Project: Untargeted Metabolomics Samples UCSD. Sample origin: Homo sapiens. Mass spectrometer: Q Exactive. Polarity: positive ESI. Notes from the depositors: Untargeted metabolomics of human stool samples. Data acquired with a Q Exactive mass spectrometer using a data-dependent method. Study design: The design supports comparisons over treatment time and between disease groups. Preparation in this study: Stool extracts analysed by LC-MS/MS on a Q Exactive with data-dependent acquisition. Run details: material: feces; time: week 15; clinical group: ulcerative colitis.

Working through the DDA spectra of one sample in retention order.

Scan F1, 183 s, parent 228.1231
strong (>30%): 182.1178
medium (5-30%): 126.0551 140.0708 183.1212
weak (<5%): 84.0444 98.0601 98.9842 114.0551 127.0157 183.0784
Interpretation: Likely formula C11H17NO4 ([M+H]+, ion C11H18NO4+). Estimated probability 0.98.
Assigned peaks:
m/z 114.0551 C5H8NO2+ (C6H10O2 lost)
m/z 126.0551 C6H8NO2+ (C5H10O2 lost)
m/z 140.0708 C7H10NO2+ (C4H8O2 lost)
m/z 182.1178 C10H16NO2+ (CH2O2 lost)
Possible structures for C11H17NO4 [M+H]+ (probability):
2-(2,6-dioxopiperidin-1-yl)-4-methylpentanoic acid, CC(C)CC(C(=O)O)N1C(=O)CCCC1=O: 0.15
2-(2,6-dioxopiperidin-1-yl)-3-methylpentanoic acid, CCC(C)C(C(=O)O)N1C(=O)CCCC1=O: 0.14
2-(2,6-dioxopiperidin-1-yl)hexanoic acid, CCCCC(C(=O)O)N1C(=O)CCCC1=O: 0.08
not listed: 0.63

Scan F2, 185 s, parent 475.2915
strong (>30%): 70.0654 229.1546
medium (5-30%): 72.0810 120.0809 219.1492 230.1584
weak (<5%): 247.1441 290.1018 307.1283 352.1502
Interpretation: Likely formula C25H38N4O5 ([M+H]+, ion C25H39N4O5+). Estimated probability 1.00.
Assigned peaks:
m/z 70.0654 C4H8N+
m/z 72.0810 C4H10N+
m/z 120.0809 C8H10N+
m/z 219.1492 C13H19N2O+
m/z 229.1546 C11H21N2O3+
m/z 307.1283 C15H19N2O5+ (C10H20N2 lost)
Possible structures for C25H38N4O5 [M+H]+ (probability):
CCC(C)C(NC(=O)C1CCCN1C(=O)C(Cc1ccccc1)NC(=O)C(N)C(C)C)C(=O)O (in silico): 0.08
CC(C)CC(NC(=O)C1CCCN1C(=O)C(Cc1ccccc1)NC(=O)C(N)C(C)C)C(=O)O (in silico): 0.07
not listed: 0.85

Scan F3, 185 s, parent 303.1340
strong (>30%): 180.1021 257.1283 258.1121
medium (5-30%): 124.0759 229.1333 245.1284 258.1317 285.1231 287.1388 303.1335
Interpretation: Likely formula C16H18N2O4 ([M+H]+, ion C16H19N2O4+). Estimated probability 0.79.
Assigned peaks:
m/z 124.0759 C7H10NO+ (C9H9NO3 lost)
m/z 180.1021 C10H14NO2+ (C6H5NO2 lost)
m/z 229.1333 C14H17N2O+ (C2H2O3 lost)
m/z 245.1284 C14H17N2O2+ (C2H2O2 lost)
m/z 257.1283 C15H17N2O2+ (CH2O2 lost)
m/z 258.1121 C15H16NO3+ (CH3NO lost)
m/z 285.1231 C16H17N2O3+ (H2O lost)
m/z 303.1335 C16H19N2O4+ (precursor)

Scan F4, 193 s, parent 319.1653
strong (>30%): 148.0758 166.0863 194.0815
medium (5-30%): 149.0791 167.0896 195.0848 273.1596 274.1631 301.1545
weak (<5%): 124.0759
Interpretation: Likely formula C17H22N2O4 ([M+H]+, ion C17H23N2O4+). Estimated probability 0.96.
Assigned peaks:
m/z 124.0759 C7H10NO+ (C10H13NO3 lost)
m/z 148.0758 C9H10NO+ (C8H13NO3 lost)
m/z 166.0863 C9H12NO2+ (C8H11NO2 lost)
m/z 194.0815 C10H12NO3+ (C7H11NO lost)
m/z 273.1596 C16H21N2O2+ (CH2O2 lost)
m/z 301.1545 C17H21N2O3+ (H2O lost)

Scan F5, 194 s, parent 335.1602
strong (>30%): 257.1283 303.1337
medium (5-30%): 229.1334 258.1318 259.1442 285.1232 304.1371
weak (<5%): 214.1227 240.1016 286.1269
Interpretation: Likely formula C17H22N2O5 ([M+H]+, ion C17H23N2O5+). Estimated probability 0.98.
Assigned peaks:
m/z 229.1334 C14H17N2O+ (C3H6O4 lost)
m/z 257.1283 C15H17N2O2+ (C2H6O3 lost)
m/z 259.1442 C15H19N2O2+ (C2H4O3 lost)
m/z 285.1232 C16H17N2O3+ (CH6O2 lost)
m/z 303.1337 C16H19N2O4+ (CH4O lost)

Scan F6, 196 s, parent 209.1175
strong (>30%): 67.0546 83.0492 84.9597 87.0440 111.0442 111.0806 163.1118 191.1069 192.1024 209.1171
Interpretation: Composition C12H17O3+; not identified further. Estimated probability 1.00.
Assigned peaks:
m/z 67.0546 C5H7+ (C7H10O3 lost)
m/z 83.0492 C5H7O+ (C7H10O2 lost)
m/z 87.0440 C4H7O2+ (C8H10O lost)
m/z 111.0442 C6H7O2+ (C6H10O lost)
m/z 111.0806 C7H11O+ (C5H6O2 lost)
m/z 163.1118 C11H15O+ (CH2O2 lost)
m/z 191.1069 C12H15O2+ (H2O lost)
m/z 209.1171 C12H17O3+ (precursor)

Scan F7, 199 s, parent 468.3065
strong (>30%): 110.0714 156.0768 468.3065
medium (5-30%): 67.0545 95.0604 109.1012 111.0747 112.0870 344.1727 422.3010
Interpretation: Likely formula C24H41N3O6 ([M+H]+, ion C24H42N3O6+). Estimated probability 0.95.
Assigned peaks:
m/z 67.0545 C5H7+
m/z 95.0604 C5H7N2+
m/z 109.1012 C8H13+
m/z 110.0714 C5H8N3+
m/z 112.0870 C5H10N3+
m/z 156.0768 C6H10N3O2+
m/z 422.3010 C23H40N3O4+ (CH2O2 lost)
m/z 468.3065 C24H42N3O6+ (precursor)

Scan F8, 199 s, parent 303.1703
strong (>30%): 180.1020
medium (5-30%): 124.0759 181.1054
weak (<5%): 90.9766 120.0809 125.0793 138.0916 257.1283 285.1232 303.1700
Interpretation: Ion formula probably C17H23N2O3+. Estimated probability 0.53.
Assigned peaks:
m/z 124.0759 C7H10NO+ (C10H13NO2 lost)
m/z 180.1020 C10H14NO2+ (C7H9NO lost)
m/z 303.1700 C17H23N2O3+ (precursor)

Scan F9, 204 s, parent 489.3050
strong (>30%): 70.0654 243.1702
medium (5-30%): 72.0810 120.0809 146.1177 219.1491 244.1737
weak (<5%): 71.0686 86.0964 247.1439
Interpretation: Composition C26H41N4O5+; not identified further. Estimated probability 0.99.
Assigned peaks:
m/z 70.0654 C4H8N+
m/z 72.0810 C4H10N+
m/z 120.0809 C8H10N+
m/z 146.1177 C7H16NO2+
m/z 219.1491 C13H19N2O+
m/z 243.1702 C12H23N2O3+

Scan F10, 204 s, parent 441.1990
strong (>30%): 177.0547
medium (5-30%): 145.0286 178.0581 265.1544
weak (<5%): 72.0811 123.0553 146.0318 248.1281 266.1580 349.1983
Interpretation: No confident match or formula.

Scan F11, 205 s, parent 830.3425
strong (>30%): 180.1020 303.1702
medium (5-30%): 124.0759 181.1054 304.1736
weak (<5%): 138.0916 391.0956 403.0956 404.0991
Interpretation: Unassigned.

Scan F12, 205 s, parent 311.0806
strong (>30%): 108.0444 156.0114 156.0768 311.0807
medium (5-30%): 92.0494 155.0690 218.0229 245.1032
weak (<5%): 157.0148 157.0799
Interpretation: [M+H]+ of Sulfadimethoxine (C12H14N4O4S); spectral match. COc1cc(NS(=O)(=O)c2ccc(N)cc2)nc(OC)n1 Alternative with the same formula: Sulfadoxine (COc1ncnc(NS(=O)(=O)c2ccc(N)cc2)c1OC).
Assigned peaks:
m/z 92.0494 C6H6N+
m/z 108.0444 C6H6NO+
m/z 156.0114 C6H6NO2S+ (C6H9N3O2 lost)
m/z 156.0768 C6H10N3O2+ (C6H5NO2S lost)
m/z 218.0229 C6H8N3O4S+ (C6H7N lost)
m/z 245.1032 C12H13N4O2+ (H2O2S lost)
m/z 311.0807 C12H15N4O4S+ (precursor)

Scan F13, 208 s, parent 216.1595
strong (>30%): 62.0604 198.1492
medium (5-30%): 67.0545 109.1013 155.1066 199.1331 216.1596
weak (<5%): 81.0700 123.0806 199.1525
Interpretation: Composition C11H22NO3+; not identified further. Estimated probability 1.00.
Assigned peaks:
m/z 62.0604 C2H8NO+ (C9H14O2 lost)
m/z 67.0545 C5H7+ (C6H15NO3 lost)
m/z 109.1013 C8H13+ (C3H9NO3 lost)
m/z 123.0806 C8H11O+ (C3H11NO2 lost)
m/z 155.1066 C9H15O2+ (C2H7NO lost)
m/z 198.1492 C11H20NO2+ (H2O lost)
m/z 199.1331 C11H19O3+ (NH3 lost)
m/z 216.1596 C11H22NO3+ (precursor)

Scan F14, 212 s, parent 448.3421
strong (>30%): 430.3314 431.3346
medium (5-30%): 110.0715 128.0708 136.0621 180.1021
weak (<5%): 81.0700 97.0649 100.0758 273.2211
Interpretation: Composition C27H46NO4+; not identified further. Estimated probability 0.96.
Assigned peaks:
m/z 81.0700 C6H9+
m/z 97.0649 C6H9O+
m/z 100.0758 C5H10NO+
m/z 128.0708 C6H10NO2+
m/z 180.1021 C10H14NO2+
m/z 273.2211 C19H29O+ (C8H17NO3 lost)
m/z 430.3314 C27H44NO3+ (H2O lost)

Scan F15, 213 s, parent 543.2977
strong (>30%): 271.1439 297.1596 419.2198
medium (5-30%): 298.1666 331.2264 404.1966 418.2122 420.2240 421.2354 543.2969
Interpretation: No annotation.

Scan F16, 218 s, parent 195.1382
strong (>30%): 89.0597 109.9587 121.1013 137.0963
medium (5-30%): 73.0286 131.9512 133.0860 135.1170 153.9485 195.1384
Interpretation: Composition C12H19O2+; not identified further. Possibly formed in the source. Estimated probability 0.93.
Assigned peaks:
m/z 73.0286 C3H5O2+ (C9H14 lost)
m/z 121.1013 C9H13+ (C3H6O2 lost)
m/z 135.1170 C10H15+ (C2H4O2 lost)
m/z 137.0963 C9H13O+ (C3H6O lost)
m/z 195.1384 C12H19O2+ (precursor)

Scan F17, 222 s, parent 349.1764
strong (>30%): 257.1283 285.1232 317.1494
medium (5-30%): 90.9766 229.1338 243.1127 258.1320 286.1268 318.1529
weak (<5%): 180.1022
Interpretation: Likely formula C18H24N2O5 ([M+H]+, ion C18H25N2O5+). Estimated probability 0.92.
Assigned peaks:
m/z 180.1022 C10H14NO2+ (C8H11NO3 lost)
m/z 229.1338 C14H17N2O+ (C4H8O4 lost)
m/z 243.1127 C14H15N2O2+ (C4H10O3 lost)
m/z 257.1283 C15H17N2O2+ (C3H8O3 lost)
m/z 285.1232 C16H17N2O3+ (C2H8O2 lost)
m/z 317.1494 C17H21N2O4+ (CH4O lost)

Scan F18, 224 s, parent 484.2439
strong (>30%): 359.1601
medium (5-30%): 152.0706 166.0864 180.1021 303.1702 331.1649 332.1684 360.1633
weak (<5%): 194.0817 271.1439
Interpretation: Likely formula C26H33N3O6 ([M+H]+, ion C26H34N3O6+). Class: Tetrapyrroles and derivatives. Estimated probability 0.94.
Assigned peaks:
m/z 152.0706 C8H10NO2+
m/z 166.0864 C9H12NO2+
m/z 180.1021 C10H14NO2+
m/z 194.0817 C10H12NO3+
m/z 271.1439 C16H19N2O2+
m/z 303.1702 C17H23N2O3+ (C9H11NO3 lost)
m/z 331.1649 C18H23N2O4+ (C8H11NO2 lost)
m/z 359.1601 C19H23N2O5+ (C7H11NO lost)

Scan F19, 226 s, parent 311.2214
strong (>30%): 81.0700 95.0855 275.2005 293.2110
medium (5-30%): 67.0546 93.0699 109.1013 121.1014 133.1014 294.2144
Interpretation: Composition C18H31O4+; not identified further. Estimated probability 1.00.
Assigned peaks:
m/z 67.0546 C5H7+
m/z 81.0700 C6H9+
m/z 93.0699 C7H9+
m/z 95.0855 C7H11+
m/z 109.1013 C8H13+
m/z 121.1014 C9H13+ (C9H18O4 lost)
m/z 133.1014 C10H13+ (C8H18O4 lost)
m/z 275.2005 C18H27O2+ (2 H2O lost)
m/z 293.2110 C18H29O3+ (H2O lost)

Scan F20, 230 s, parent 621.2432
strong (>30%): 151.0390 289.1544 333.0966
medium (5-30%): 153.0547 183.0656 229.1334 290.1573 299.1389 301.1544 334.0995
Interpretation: No annotation.
